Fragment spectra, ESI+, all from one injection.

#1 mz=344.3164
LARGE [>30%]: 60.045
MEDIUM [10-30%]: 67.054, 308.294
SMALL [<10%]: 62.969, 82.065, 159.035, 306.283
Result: C20H42NO3+; most likely C20H41NO3 as [M+H]+. No structure assigned. Retention time: 394 s.

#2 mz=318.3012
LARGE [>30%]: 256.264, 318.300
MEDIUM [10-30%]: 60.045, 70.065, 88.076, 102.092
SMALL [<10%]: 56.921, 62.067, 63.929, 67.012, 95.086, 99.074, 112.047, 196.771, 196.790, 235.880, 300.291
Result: Fragments: 256.264 C16H34NO+, 88.076 C4H10NO+. Ion formula C18H40NO3+; adduct and structure open. Retention time: 388 s.

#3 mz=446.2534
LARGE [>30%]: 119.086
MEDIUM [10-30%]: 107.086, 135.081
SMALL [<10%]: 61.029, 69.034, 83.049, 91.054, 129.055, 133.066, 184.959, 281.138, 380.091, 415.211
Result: C25H36NO6+; most likely C25H32O6 as [M+NH4]+. No structure assigned. Retention time: 394 s.
Possible structures for C25H32O6 [M+NH4]+ (probability): Cc1ccc(C2OC(C(O)CO)C3OC(c4ccc(C)c(C)c4)OC(C)C3O2)cc1C: 0.13 | Cc1ccc(C2OC3COC(c4ccc(C(C)C)cc4)OC3C(C(O)CO)O2)cc1C: 0.09 | Cc1ccc(C2OCC3OC(c4ccc(C(C)C)cc4)OC(C(O)CO)C3O2)cc1C: 0.05 | none of these: 0.73

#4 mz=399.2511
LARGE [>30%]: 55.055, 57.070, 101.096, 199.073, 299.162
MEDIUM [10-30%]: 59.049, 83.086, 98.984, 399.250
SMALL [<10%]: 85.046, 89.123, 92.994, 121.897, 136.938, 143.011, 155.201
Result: Ion formula C18H40O7P+; adduct and structure open. Class: Organic phosphoric acids and derivatives. Retention time: 451 s.

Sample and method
Organism: Mus musculus
Acquired on: Q Exactive
Data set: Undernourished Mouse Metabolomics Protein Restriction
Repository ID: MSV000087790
